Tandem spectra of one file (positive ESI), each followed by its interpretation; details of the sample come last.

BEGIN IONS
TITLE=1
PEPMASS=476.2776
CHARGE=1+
67.0543 77 C5H7+
79.0539 66 C6H7+
81.0697 113 C6H9+
93.0695 59 C7H9+
95.0851 78 C7H11+
129.0546 102 C6H9O3+
177.0686 58
243.2117 75 C18H27+
335.2582 999 C21H35O3+
363.4410 58
END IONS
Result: Lipid: LPE 18:3 (C23H42NO7P, [M+H]+). Retention 946 s.

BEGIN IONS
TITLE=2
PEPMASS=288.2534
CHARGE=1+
57.0701 32
70.0652 74 C4H8N+
88.0758 477 C4H10NO+
90.9765 49
106.0863 999 C4H12NO2+
207.8789 60
220.9341 33
227.2008 220 C14H27O2+ (C2H7NO lost)
270.2433 38 C16H32NO2+ (H2O lost)
288.2534 428 precursor
END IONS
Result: Putatively Lauryl diethanolamide (C16H33NO3, [M+H]+): CCCCCCCCCCCC(=O)N(CCO)CCO Chain isomers are possible. Compound class: Fatty Acyls. Retention 921 s.

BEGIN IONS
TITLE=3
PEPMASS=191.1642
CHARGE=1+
57.0703 229 C4H9+
59.0495 999 C3H7O+
70.9910 48
105.9636 59
116.9666 84
139.9823 204
167.9771 420
END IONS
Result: Likely formula C10H22O3 ([M+H]+, ion C10H23O3+). Retention 706 s.
Candidates for C10H22O3 [M+H]+, with the chance of each: 0.21 1-(1-butoxypropan-2-yloxy)propan-2-ol, CCCCOCC(C)OCC(C)O; 0.05 3-(3-butoxypropoxy)propan-1-ol, CCCCOCCCOCCCO (in silico); 0.04 2-(2-butoxypropoxy)propan-1-ol, CCCCOC(C)COC(C)CO; 0.70 other

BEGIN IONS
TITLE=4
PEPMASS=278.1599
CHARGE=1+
100.9866 40 C3HO4+
107.9667 49
127.0753 208 C7H11O2+
127.9670 40
141.0916 122 C8H13O2+
201.1123 999 C10H17O4+ (C2H7NO2 lost)
END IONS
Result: Likely formula C12H20O6 ([M+NH4]+, ion C12H24NO6+). Retention 687 s.

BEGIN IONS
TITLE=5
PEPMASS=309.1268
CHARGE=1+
59.0606 67 C2H7N2+
91.0542 43 C7H7+
100.0392 93 C4H6NO2+
128.0529 478 C6H10NS+
136.0757 94 C8H10NO+
146.0636 59 C6H12NOS+
174.0585 606 C7H12NO2S+
177.1022 60 C10H13N2O+
263.1211 129 C14H19N2OS+ (CH2O2 lost)
309.1268 999 precursor
END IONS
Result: The ion is C15H21N2O3S+. Class: Carboxylic acids and derivatives. Retention 487 s.

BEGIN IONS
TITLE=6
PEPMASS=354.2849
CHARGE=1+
59.0495 201 C3H7O+
87.0441 91 C4H7O2+
103.0755 999 C5H11O2+
117.9404 51
128.8609 55
175.1331 81 C9H19O3+
192.7818 47
203.9681 47
209.2629 120
END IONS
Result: Likely formula C17H36O6 ([M+NH4]+, ion C17H40NO6+). Class: Organooxygen compounds. Retention 928 s.
Candidates for C17H36O6 [M+NH4]+, with the chance of each: 0.42 CCCCOCCOCCOCOCCOCCOCCCC; 0.58 other

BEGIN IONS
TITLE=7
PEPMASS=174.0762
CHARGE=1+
56.0498 60 C3H6N+
73.0285 999 C3H5O2+
91.9658 59
93.9044 60
100.0750 73 C5H10NO+ (C2H2O3 lost)
128.0707 856 C6H10NO2+ (CH2O2 lost)
130.0395 87
146.0813 993 C6H12NO3+ (CO lost)
152.1210 58
174.0765 329 precursor
END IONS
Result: The ion is C7H12NO4+. Retention 950 s.

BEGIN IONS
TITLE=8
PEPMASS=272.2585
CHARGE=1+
86.0603 52 C4H8NO+
100.0757 143 C5H10NO+
254.2479 999 C16H32NO+ (H2O lost)
272.2586 559 precursor
END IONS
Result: Likely formula C16H33NO2 ([M+H]+, ion C16H34NO2+). Retention 845 s.
Candidates for C16H33NO2 [M+H]+, with the chance of each: 0.11 CCCCCCCCCCCCN1CCOC(O)C1 (in silico); 0.89 other

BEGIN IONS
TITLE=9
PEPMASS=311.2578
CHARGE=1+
55.0546 73 C4H7+
57.0339 71 C3H5O+
67.0544 80 C5H7+
69.0700 158 C5H9+
81.0700 110 C6H9+
83.0856 120 C6H11+
95.0856 89 C7H11+
97.1013 73 C7H13+
121.1012 73 C9H13+
311.2581 999 precursor
END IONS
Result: The ion is C19H35O3+. Class: Glycerolipids. Retention 941 s.

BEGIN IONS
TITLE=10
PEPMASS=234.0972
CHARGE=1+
73.0285 999 C3H5O2+
84.9593 64
92.1093 50
111.9176 62
116.0708 53 C5H10NO2+
140.1814 53
188.0916 738 C8H14NO4+ (CH2O2 lost)
210.9499 108
219.7469 80
234.0972 530 precursor
END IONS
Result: The ion is C9H16NO6+. Class: Carboxylic acids and derivatives. Retention 771 s.
Candidates for C9H15NO6 [M+H]+, with the chance of each: 0.42 2-[bis(2-formyloxyethyl)amino]ethyl formate, O=COCCN(CCOC=O)CCOC=O; 0.05 3-[bis(2-formyloxyethyl)amino]propanoic acid, O=COCCN(CCOC=O)CCC(=O)O; 0.04 3-[bis(2-carboxyethyl)amino]propanoic acid, O=C(O)CCN(CCC(=O)O)CCC(=O)O; 0.49 other

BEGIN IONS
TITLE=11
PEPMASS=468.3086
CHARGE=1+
60.0811 62 C3H10N+
86.0965 195 C5H12N+
104.1070 860 C5H14NO+
124.9999 58 C2H6O4P+
184.0734 999 C5H15NO4P+
285.2424 32
450.2982 167 C22H45NO6P+ (H2O lost)
468.3086 609 precursor
END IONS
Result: [M+H]+ of LPC 14:0, C22H46NO7P (rule-based lipid annotation). Retention 947 s.

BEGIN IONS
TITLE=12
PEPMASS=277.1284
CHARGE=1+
105.0181 47 C3H5O4+
129.0184 100 C5H5O4+
133.0488 101 C5H9O4+
157.0496 999 C7H9O4+
203.0903 62
208.0227 42
END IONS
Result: [M+H]+ of Triethyl citrate (C12H20O7); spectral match. CCOC(=O)CC(O)(CC(=O)OCC)C(=O)OCC. Class: Organic acids and derivatives / Carboxylic acids and derivatives. Retention 685 s.

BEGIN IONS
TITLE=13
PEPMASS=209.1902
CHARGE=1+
83.0854 92 C6H11+
85.1013 85 C6H13+
95.0855 183 C7H11+
107.0857 83 C8H11+
109.1012 100 C8H13+
125.0961 230 C8H13O+ (C6H12 lost)
135.1168 193 C10H15+ (C4H10O lost)
153.1278 402 C10H17O+ (C4H8 lost)
191.1793 86 C14H23+ (H2O lost)
209.1901 999 precursor
END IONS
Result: The ion is C14H25O+. Retention 891 s.
Candidates for C14H26O2 [M+H-H2O]+, with the chance of each: 0.30 2,4,7,9-Tetramethyl-5-decyne-4,7-diol, CC(C)CC(C)(O)C#CC(C)(O)CC(C)C; 0.70 other

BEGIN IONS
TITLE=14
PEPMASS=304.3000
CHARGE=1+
58.0655 130 C3H8N+
91.0543 312 C7H7+
207.8306 19
212.2373 197 C14H30N+ (C7H8 lost)
304.3000 999 precursor
END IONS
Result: The ion is C21H38N+. Class: Benzene and substituted derivatives. Retention 930 s.

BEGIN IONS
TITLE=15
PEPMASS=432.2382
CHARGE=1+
69.0338 43 C4H5O+
93.0700 35
105.0700 999 C8H9+
121.0647 225 C8H9O+
129.0549 34
147.0654 43 C6H11O4+
267.1232 79 C14H19O5+
387.1810 154 C22H27O6+ (C2H7N lost)
END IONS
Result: Best ion formula, uncertain: C24H34NO6+. Retention 848 s.

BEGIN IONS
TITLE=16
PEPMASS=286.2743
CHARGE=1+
86.0600 46 C4H8NO+
100.0758 121 C5H10NO+
210.2467 46
268.2637 999 C17H34NO+ (H2O lost)
286.2744 466 precursor
END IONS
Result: Likely formula C17H35NO2 ([M+H]+, ion C17H36NO2+). Retention 881 s.

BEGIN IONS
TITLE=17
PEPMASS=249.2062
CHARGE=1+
57.0702 128 C4H9+
59.0495 999 C3H7O+
64.0835 39
115.1114 59 C7H15O+
149.0020 38
156.8491 44
170.9893 41
173.1544 47 C10H21O2+ (C3H8O2 lost)
208.1277 57
208.1506 93
END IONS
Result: Likely formula C13H28O4 ([M+H]+, ion C13H29O4+). Class: Organooxygen compounds. Retention 807 s.
Candidates for C13H28O4 [M+H]+, with the chance of each: 0.11 Tri(propylene glycol) butyl ether, CCCCOCC(C)OCC(C)OCC(C)O; 0.04 2-[2-(2-butoxypropoxy)propoxy]propan-1-ol, CCCCOC(C)COC(C)COC(C)CO; 0.03 3-[3-(3-butoxypropoxy)propoxy]propan-1-ol, CCCCOCCCOCCCOCCCO; 0.82 other

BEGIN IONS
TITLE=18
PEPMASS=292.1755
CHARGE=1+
67.0545 65 C5H7+
95.0856 999 C7H11+
155.1066 181 C9H15O2+
215.1279 432 C11H19O4+ (C2H7NO2 lost)
END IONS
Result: The ion is C13H26NO6+. Class: Carboxylic acids and derivatives. Retention 784 s.

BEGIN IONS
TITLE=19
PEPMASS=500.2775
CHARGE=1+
67.0545 122 C5H7+
79.0543 88 C6H7+
81.0699 96 C6H9+
91.0544 101 C7H7+
93.0699 91 C7H9+
95.0856 73 C7H11+
105.0700 68 C8H9+
119.0856 74 C9H11+
131.0857 100 C10H11+
359.2580 999 C23H35O3+
END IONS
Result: Fragments are those of a lysophosphatidylethanolamine. Mass fits LPE 20:5, C25H42NO7P, as [M+H]+. Retention 934 s.

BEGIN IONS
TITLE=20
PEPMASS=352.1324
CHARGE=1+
114.0373 135 C5H8NS+
160.0428 999 C6H10NO2S+
176.0709 209 C10H10NO2+
193.0961 57
209.2498 88
217.0644 172 C8H13N2O3S+
220.0434 73 C11H10NO2S+
223.1570 33
302.8621 36
335.1049 136
END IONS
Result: The ion is C16H22N3O4S+. Class: Peptidomimetics. Retention 509 s.

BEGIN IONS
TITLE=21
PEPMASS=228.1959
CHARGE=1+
67.0544 261 C5H7+
81.0699 434 C6H9+
83.0856 485 C6H11+
95.0856 982 C7H11+
97.1013 310 C7H13+
109.1013 679 C8H13+
175.1482 999 C13H19+ (2 H2O + NH3 lost)
193.1588 659 C13H21O+ (H2O + NH3 lost)
211.1696 246 C13H23O2+ (NH3 lost)
228.1960 474 precursor
END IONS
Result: The ion is C13H26NO2+. Retention 810 s.

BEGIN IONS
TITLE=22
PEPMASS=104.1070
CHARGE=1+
58.0655 136 C3H8N+ (C2H6O lost)
60.0812 212 C3H10N+ (C2H4O lost)
60.9582 64
90.9706 45
104.1070 999 precursor
END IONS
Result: The ion is C5H14NO+. Class: Organonitrogen compounds. Retention 940 s.

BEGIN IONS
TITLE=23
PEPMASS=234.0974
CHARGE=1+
73.0285 999 C3H5O2+
139.0859 57
151.8808 63
188.0915 613 C8H14NO4+ (CH2O2 lost)
210.9512 92
234.0971 423 precursor
END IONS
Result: The ion is C9H16NO6+. Class: Carboxylic acids and derivatives. Retention 744 s.
Candidates for C9H15NO6 [M+H]+, with the chance of each: 0.07 2-[bis(2-formyloxyethyl)amino]ethyl formate, O=COCCN(CCOC=O)CCOC=O; 0.07 3-[bis(2-carboxyethyl)amino]propanoic acid, O=C(O)CCN(CCC(=O)O)CCC(=O)O; 0.86 other

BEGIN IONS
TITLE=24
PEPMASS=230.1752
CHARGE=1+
112.1221 49
149.1324 140 C11H17+ (CH7NO3 lost)
166.1590 107 C11H20N+ (CH2O2 + H2O lost)
195.1385 113 C12H19O2+ (H2O + NH3 lost)
212.1648 999 C12H22NO2+ (H2O lost)
216.9433 54
END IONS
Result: The ion is C12H24NO3+. Retention 665 s.

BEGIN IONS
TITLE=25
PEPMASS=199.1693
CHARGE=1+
55.0545 107 C4H7+
57.0701 58 C4H9+
67.0542 58 C5H7+
69.0701 999 C5H9+
71.0490 98 C4H7O+
83.0854 78 C6H11+
111.1170 831 C8H15+ (C4H8O2 lost)
199.1694 108 precursor
END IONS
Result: The ion is C12H23O2+. Retention 910 s.

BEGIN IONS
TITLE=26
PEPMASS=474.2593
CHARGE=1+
69.0701 85 C5H9+
81.0699 65 C6H9+
83.0857 79 C6H11+
95.0856 69 C7H11+
120.9662 480
135.1168 59 C10H15+
164.0084 589 C2H8NNaO4P+
311.2584 426 C19H35O3+
431.2172 999 C19H37NaO7P+ (C2H5N lost)
474.2595 681 precursor
END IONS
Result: Likely formula C21H42NO7P ([M+Na]+, ion C21H42NNaO7P+). Class: Glycerophospholipids. Retention 941 s.

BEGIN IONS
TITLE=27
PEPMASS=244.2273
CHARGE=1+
86.0601 76 C4H8NO+
100.0756 129 C5H10NO+
107.9670 57
226.1794 40
226.2167 999 C14H28NO+ (H2O lost)
244.2275 506 precursor
END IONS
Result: Likely formula C14H29NO2 ([M+H]+, ion C14H30NO2+). Retention 758 s.

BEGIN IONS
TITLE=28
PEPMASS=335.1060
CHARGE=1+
54.9302 48
70.0393 66
114.0372 215 C5H8NS+
125.8650 49
160.0427 975 C6H10NO2S+
176.0707 999 C10H10NO2+
328.9547 61
END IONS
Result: [M+H]+ of C16H18N2O4S: Penicillin G, CC1(C)SC2C(NC(=O)Cc3ccccc3)C(=O)N2C1C(=O)O, or an isomer much like it. Class: Peptidomimetics. Retention 672 s.
Candidates for C16H18N2O4S [M+H]+, with the chance of each: 0.90 Penicillin G, CC1(C)SC2C(NC(=O)Cc3ccccc3)C(=O)N2C1C(=O)O; 0.10 other

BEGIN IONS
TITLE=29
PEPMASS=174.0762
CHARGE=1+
50.9010 65
53.0501 58
73.0285 999 C3H5O2+
96.0745 70
128.0707 995 C6H10NO2+ (CH2O2 lost)
130.0399 100
146.0812 955 C6H12NO3+ (CO lost)
167.0057 69
174.0766 342 precursor
END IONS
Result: The ion is C7H12NO4+. Retention 929 s.

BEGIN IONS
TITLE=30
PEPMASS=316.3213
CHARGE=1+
71.0858 58 C5H11+
88.0756 101 C4H10NO+
106.0866 205 C4H12NO2+
137.0372 54
213.9795 58
316.3210 999 precursor
END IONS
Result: Likely formula C19H41NO2 ([M+H]+, ion C19H42NO2+). Retention 909 s.
Candidates, with the chance of each: 0.36 2-[2-hydroxyethyl(pentadecyl)amino]ethanol, CCCCCCCCCCCCCCCN(CCO)CCO as [M+H]+; 0.21 FA 19:0, CCCCCCCCCCCCCCCCCCC(=O)O as [M+NH4]+; 0.12 Methyl stearate, CCCCCCCCCCCCCCCCCC(=O)OC as [M+NH4]+; 0.31 other

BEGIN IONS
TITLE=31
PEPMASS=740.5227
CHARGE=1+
57.0703 142 C4H9+
67.0545 101 C5H7+
71.0856 134 C5H11+
81.0699 67 C6H9+
83.0853 57 C6H11+
91.0543 83 C7H7+
93.0702 71 C7H9+
95.0858 86 C7H11+
313.2724 346
599.5040 999 C39H67O4+
END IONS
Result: Level 3: PE 36:4 | C41H74NO8P | [M+H]+. Retention 949 s.

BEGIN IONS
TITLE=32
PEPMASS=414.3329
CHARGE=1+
84.0808 374 C5H10N+
108.9079 53
129.1021 253 C6H13N2O+
130.0862 204 C6H12NO2+
147.1131 189 C6H15N2O2+
185.0655 56
197.2387 56
287.7129 65
414.3324 999 precursor
END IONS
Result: Likely formula C22H43N3O4 ([M+H]+, ion C22H44N3O4+). Class: Carboxylic acids and derivatives. Retention 869 s.
Candidates for C22H43N3O4 [M+H]+, with the chance of each: 0.22 CCCCCCCCCCCCCC(=O)NCC(=O)NC(CCCCN)C(=O)O (in silico); 0.78 other

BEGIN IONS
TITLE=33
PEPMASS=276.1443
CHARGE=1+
55.0546 49 C4H7+
70.9190 50
79.0539 75 C6H7+
97.0649 999 C6H9O+
115.0756 162 C6H11O2+
139.0749 85 C8H11O2+
157.0862 504 C8H13O3+
238.7607 50
END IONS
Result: Likely formula C12H18O6 ([M+NH4]+, ion C12H22NO6+). Class: Carboxylic acids and derivatives. Retention 669 s.

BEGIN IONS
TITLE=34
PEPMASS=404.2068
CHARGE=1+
69.0337 107 C4H5O+
93.0700 52 C7H9+
105.0699 999 C8H9+
111.0444 32
119.0492 38
121.0648 417 C8H9O+
129.0545 58 C6H9O3+
147.0652 72 C6H11O4+
267.1227 70 C14H19O5+
387.1799 68 C22H27O6+ (NH3 lost)
END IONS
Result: Likely formula C22H26O6 ([M+NH4]+, ion C22H30NO6+). Retention 848 s.
Candidates for C22H26O6 [M+NH4]+, with the chance of each: 0.47 Cc1ccc(C2OC3COC(c4ccc(C)cc4)OC3C(C(O)CO)O2)cc1; 0.09 Cc1ccc(C2OCC(C(O)C(O)C3COC(c4ccc(C)cc4)O3)O2)cc1; 0.04 Cc1ccccc1C1OC2COC(c3ccccc3C)OC2C(C(O)CO)O1; 0.03 Cc1ccc(C2OCC(C3OC(c4ccc(C)cc4)OC3C(O)CO)O2)cc1; 0.37 other

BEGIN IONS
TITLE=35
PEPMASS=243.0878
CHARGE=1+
76.8828 13
94.0741 14
157.0975 15
172.0868 108 C10H10N3+ (C2HNO2 lost)
183.8871 15
200.0823 26 C11H10N3O+ (HNCO lost)
211.1432 23
216.0767 102 C11H10N3O2+ (HCN lost)
243.0878 999 precursor
END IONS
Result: C12H10N4O2, seen as [M+H]+; assigned to lumichrome, Cc1cc2nc3[nH]c(=O)[nH]c(=O)c3nc2cc1C. Retention 507 s.
Candidates for C12H10N4O2 [M+H]+, with the chance of each: 0.91 lumichrome, Cc1cc2nc3[nH]c(=O)[nH]c(=O)c3nc2cc1C; 0.09 other

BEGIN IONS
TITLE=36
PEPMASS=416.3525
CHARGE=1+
69.0702 114 C5H9+
115.0751 63 C6H11O2+
161.1317 64 C12H17+
217.1958 54 C16H25+
255.2110 578 C19H27+
273.2210 58 C19H29O+
285.2572 133 C21H33+
381.3177 147
399.3269 476 C27H43O2+ (NH3 lost)
416.3524 999 precursor
END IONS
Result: The ion is C27H46NO2+. Retention 919 s.

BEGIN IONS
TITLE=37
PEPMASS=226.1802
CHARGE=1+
81.0700 133 C6H9+
83.0855 156 C6H11+
95.0855 122 C7H11+
97.1012 91 C7H13+
107.0856 87 C8H11+
121.1011 84 C9H13+
163.1481 179 C12H19+ (CH5NO2 lost)
180.1748 433 C12H22N+ (CH2O2 lost)
208.1698 104
226.1802 999 precursor
END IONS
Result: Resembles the [M+H-H2O]+ spectrum of FA 13:1;O2 (m/z 227.1642); the precursor differs by +HN -O. Ion formula C13H24NO2+. The formula is firmer than the structure. Retention 742 s.

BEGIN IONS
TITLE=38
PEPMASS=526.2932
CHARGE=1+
67.0548 56 C5H7+
79.0543 122 C6H7+
91.0544 84 C7H7+
119.0863 54 C9H11+
207.8723 233
280.1687 56
303.9215 71
385.2734 999 C25H37O3+
437.8923 67
457.8084 73
END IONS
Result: [M+H]+ of LPE 22:6, C27H44NO7P (rule-based lipid annotation). Double-bond position and branching are not determined. Retention 895 s.

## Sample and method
Acquired on: Q Exactive HF
Preparation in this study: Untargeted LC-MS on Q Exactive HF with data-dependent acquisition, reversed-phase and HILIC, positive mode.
Study design: Study of how the MYC co-factor Host Cell Factor-1 contributes to MYC-driven gene expression in a B cell lymphoma model using loss and gain of function.
Method: reversed-phase LC, positive mode, DDA
Run type: pooled QC
Title: Metabolomics Workbench ST001429 - GNPS MYC regulates ribosome biogenesis and mitochondrial gene expression programs through its interaction with Host Cell Factor-1
